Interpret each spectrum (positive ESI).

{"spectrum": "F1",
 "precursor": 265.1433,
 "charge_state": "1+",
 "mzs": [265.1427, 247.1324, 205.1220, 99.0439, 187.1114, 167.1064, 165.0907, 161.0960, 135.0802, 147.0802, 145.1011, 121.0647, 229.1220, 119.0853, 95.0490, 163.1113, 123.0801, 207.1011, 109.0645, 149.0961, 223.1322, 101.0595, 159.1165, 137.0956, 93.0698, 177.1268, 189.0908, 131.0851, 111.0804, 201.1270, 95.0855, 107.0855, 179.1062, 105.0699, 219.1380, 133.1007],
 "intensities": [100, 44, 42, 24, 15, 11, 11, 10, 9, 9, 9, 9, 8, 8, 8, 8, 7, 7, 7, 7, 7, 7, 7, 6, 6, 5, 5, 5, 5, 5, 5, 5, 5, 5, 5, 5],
 "label": ["C15H21O4+ (precursor)", "C15H19O3+ (loss of H2O)", "C13H17O2+ (loss of C2H4O2)", "C5H7O2+", "C13H15O+ (loss of C2H6O3)", "C10H15O2+ (loss of C5H6O2)", "C10H13O2+", "C11H13O+", "", "C10H11O+", "C11H13+", "C8H9O+", "C15H17O2+ (loss of 2 H2O)", "C9H11+", "C6H7O+", "C11H15O+", "C8H11O+", "C12H15O3+ (loss of C3H6O)", "C7H9O+", "C10H13O+", "C13H19O3+ (loss of C2H2O)", "C5H9O2+", "C12H15+", "C9H13O+", "C7H9+", "C12H17O+ (loss of C3H4O3)", "C12H13O2+ (loss of C3H8O2)", "C10H11+", "C7H11O+", "C14H17O+ (loss of CH2O2 + H2O)", "C7H11+", "C8H11+", "C11H15O2+ (loss of C4H6O2)", "C8H9+", "C14H19O2+ (loss of CH2O2)", "C10H13+"]}
ID: The ion is C15H21O4+. RT 3.4 min.

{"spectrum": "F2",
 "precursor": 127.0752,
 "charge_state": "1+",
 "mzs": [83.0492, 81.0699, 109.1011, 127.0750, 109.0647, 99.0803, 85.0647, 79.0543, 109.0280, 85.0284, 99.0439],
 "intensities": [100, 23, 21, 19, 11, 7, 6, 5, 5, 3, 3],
 "label": ["C5H7O+ (loss of C2H4O)", "C6H9+ (loss of CH2O2)", "", "C7H11O2+ (precursor)", "C7H9O+ (loss of H2O)", "C6H11O+ (loss of CO)", "C5H9O+ (loss of C2H2O)", "C6H7+ (loss of CH4O2)", "", "", ""]}
ID: The ion is C7H11O2+. RT 3.4 min.

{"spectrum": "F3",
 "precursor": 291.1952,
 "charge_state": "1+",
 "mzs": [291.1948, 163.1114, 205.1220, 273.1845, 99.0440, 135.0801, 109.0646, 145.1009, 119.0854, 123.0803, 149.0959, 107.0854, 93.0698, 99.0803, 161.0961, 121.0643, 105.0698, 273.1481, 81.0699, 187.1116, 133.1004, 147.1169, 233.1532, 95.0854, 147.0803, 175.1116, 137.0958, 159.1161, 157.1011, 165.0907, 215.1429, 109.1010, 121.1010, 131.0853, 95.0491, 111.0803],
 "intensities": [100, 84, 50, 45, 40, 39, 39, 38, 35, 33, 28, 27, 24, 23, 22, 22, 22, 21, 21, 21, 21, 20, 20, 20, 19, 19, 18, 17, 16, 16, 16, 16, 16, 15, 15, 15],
 "label": ["C18H27O3+ (precursor)", "C11H15O+", "C13H17O2+ (loss of C5H10O)", "C18H25O2+ (loss of H2O)", "C5H7O2+", "", "C7H9O+", "C11H13+", "C9H11+", "C8H11O+", "C10H13O+", "C8H11+", "C7H9+", "C6H11O+", "C11H13O+", "C8H9O+", "C8H9+", "", "C6H9+", "C13H15O+", "C10H13+", "C11H15+", "C15H21O2+ (loss of C3H6O)", "C7H11+", "C10H11O+", "C12H15O+", "C9H13O+", "C12H15+", "C12H13+", "C10H13O2+", "C15H19O+ (loss of C3H8O2)", "C8H13+", "C9H13+", "C10H11+", "C6H7O+", "C7H11O+"]}
ID: The ion is C18H27O3+. RT 3.5 min.

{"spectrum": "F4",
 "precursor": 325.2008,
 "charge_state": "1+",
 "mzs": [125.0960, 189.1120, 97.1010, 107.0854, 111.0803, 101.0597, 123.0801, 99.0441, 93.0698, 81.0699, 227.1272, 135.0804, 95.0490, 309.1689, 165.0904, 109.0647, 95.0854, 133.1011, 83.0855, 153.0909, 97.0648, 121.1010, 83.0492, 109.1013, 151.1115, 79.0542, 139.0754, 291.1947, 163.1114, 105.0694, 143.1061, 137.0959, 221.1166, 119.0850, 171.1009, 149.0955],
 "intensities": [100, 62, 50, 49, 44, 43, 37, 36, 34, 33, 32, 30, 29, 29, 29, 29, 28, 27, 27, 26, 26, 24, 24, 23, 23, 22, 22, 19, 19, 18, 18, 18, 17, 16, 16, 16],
 "label": ["", "C9H17O4+", "C7H13+", "C8H11+", "C7H11O+", "C5H9O2+", "C8H11O+", "C5H7O2+", "C7H9+", "C6H9+", "C12H19O4+ (loss of C6H10O)", "", "C6H7O+", "C17H25O5+ (loss of CH4)", "C10H13O2+", "C7H9O+", "C7H11+", "C10H13+", "C6H11+", "C9H13O2+", "C6H9O+", "C9H13+", "C5H7O+", "C8H13+", "C10H15O+", "C6H7+", "C8H11O2+", "", "C11H15O+", "C8H9+", "C8H15O2+", "C9H13O+", "C13H17O3+", "C9H11+", "C9H15O3+", "C10H13O+"]}
ID: Tentative composition C18H29O5+. RT 3.4 min.

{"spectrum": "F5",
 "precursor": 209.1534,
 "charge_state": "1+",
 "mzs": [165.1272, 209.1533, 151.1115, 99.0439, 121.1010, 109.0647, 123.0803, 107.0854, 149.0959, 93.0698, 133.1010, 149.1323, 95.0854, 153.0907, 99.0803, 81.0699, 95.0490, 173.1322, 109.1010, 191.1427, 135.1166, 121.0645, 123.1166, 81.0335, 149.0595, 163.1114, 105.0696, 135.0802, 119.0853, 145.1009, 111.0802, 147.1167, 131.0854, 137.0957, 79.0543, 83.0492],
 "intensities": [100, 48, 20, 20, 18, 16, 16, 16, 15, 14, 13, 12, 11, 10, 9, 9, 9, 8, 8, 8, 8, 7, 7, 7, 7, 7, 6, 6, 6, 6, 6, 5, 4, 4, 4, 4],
 "label": ["C11H17O+ (loss of C2H4O)", "C13H21O2+ (precursor)", "C10H15O+ (loss of C3H6O)", "C5H7O2+", "C9H13+ (loss of C4H8O2)", "C7H9O+", "C8H11O+ (loss of C5H10O)", "C8H11+", "C10H13O+ (loss of C3H8O)", "C7H9+", "C10H13+ (loss of C3H8O2)", "C11H17+ (loss of C2H4O2)", "C7H11+", "C9H13O2+ (loss of C4H8)", "C6H11O+", "C6H9+", "C6H7O+", "C13H17+ (loss of 2 H2O)", "C8H13+", "C13H19O+ (loss of H2O)", "C10H15+ (loss of C3H6O2)", "C8H9O+ (loss of C5H12O)", "C9H15+ (loss of C4H6O2)", "C5H5O+", "", "C11H15O+ (loss of C2H6O)", "C8H9+", "", "C9H11+ (loss of C4H10O2)", "C11H13+ (loss of C2H8O2)", "C7H11O+ (loss of C6H10O)", "C11H15+ (loss of C2H6O2)", "C10H11+ (loss of C3H10O2)", "C9H13O+ (loss of C4H8O)", "C6H7+", "C5H7O+"]}
ID: The ion is C13H21O2+. RT 3.5 min.

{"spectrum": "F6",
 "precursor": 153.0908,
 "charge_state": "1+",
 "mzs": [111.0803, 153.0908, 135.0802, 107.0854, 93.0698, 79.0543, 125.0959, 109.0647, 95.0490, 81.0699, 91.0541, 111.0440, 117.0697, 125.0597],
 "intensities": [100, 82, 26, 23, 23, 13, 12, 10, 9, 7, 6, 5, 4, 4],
 "label": ["C7H11O+ (loss of C2H2O)", "C9H13O2+ (precursor)", "", "C8H11+ (loss of CH2O2)", "C7H9+ (loss of C2H4O2)", "C6H7+ (loss of C3H6O2)", "", "C7H9O+ (loss of C2H4O)", "C6H7O+ (loss of C3H6O)", "C6H9+ (loss of C3H4O2)", "C7H7+ (loss of C2H6O2)", "C6H7O2+ (loss of C3H6)", "", ""]}
ID: The ion is C9H13O2+. RT 3.5 min.

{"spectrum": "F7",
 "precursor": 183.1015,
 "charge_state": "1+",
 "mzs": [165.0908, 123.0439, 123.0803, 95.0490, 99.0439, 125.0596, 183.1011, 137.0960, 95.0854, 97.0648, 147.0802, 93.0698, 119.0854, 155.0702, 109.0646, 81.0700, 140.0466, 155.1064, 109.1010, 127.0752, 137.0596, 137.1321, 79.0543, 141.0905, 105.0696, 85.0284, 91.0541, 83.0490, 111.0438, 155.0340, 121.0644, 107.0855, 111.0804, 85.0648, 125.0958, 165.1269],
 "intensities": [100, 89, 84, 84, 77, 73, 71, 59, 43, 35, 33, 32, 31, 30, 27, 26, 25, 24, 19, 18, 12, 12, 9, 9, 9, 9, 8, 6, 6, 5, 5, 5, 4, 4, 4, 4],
 "label": ["C10H13O2+ (loss of H2O)", "C7H7O2+ (loss of C3H8O)", "C8H11O+ (loss of C2H4O2)", "C6H7O+ (loss of C4H8O2)", "C5H7O2+ (loss of C5H8O)", "C7H9O2+ (loss of C3H6O)", "C10H15O3+ (precursor)", "C9H13O+ (loss of CH2O2)", "C7H11+ (loss of C3H4O3)", "C6H9O+ (loss of C4H6O2)", "C10H11O+ (loss of 2 H2O)", "C7H9+ (loss of C3H6O3)", "C9H11+ (loss of CH2O2 + H2O)", "C8H11O3+ (loss of C2H4)", "C7H9O+ (loss of C3H6O2)", "C6H9+", "C7H8O3+•", "C9H15O2+ (loss of CO)", "C8H13+ (loss of C2H2O3)", "C7H11O2+ (loss of C3H4O)", "C8H9O2+ (loss of C2H6O)", "", "C6H7+", "C8H13O2+ (loss of C2H2O)", "C8H9+ (loss of C2H6O3)", "C4H5O2+ (loss of C6H10O)", "C7H7+ (loss of C3H8O3)", "C5H7O+", "C6H7O2+ (loss of C4H8O)", "", "C8H9O+ (loss of C2H6O2)", "C8H11+ (loss of C2H4O3)", "C7H11O+ (loss of C3H4O2)", "C5H9O+ (loss of C5H6O2)", "", ""]}
ID: The ion is C10H15O3+. RT 3.4 min.

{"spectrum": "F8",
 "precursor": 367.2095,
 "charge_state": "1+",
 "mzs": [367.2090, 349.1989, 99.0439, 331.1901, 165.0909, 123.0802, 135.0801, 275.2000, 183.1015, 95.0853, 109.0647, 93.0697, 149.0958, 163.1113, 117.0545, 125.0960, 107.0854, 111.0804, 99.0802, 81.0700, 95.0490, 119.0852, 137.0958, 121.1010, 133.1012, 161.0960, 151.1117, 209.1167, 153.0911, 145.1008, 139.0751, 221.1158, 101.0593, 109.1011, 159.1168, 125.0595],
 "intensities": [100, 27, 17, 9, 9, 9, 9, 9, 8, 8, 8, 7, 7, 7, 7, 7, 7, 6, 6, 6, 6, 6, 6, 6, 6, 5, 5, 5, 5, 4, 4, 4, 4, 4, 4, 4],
 "label": ["C20H31O6+ (precursor)", "C20H29O5+ (loss of H2O)", "C5H7O2+", "C20H27O4+ (loss of 2 H2O)", "C10H13O2+", "C8H11O+", "", "C18H27O2+ (loss of C2H4O4)", "C10H15O3+", "C7H11+", "C7H9O+", "C7H9+", "C10H13O+", "C11H15O+", "C5H9O3+", "", "C8H11+", "C7H11O+", "C6H11O+", "C6H9+", "C6H7O+", "C9H11+", "C9H13O+", "C9H13+", "C10H13+", "C11H13O+", "C10H15O+", "C12H17O3+", "C9H13O2+", "C11H13+", "C8H11O2+", "", "C5H9O2+", "C8H13+", "C12H15+", "C7H9O2+"]}
ID: Tentative composition C20H31O6+. RT 3.5 min.

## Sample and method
Study organism: Homo sapiens
Mass spectrometer: Q Exactive
Run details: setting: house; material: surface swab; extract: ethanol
Dataset: Homechem LCMS data
Keywords: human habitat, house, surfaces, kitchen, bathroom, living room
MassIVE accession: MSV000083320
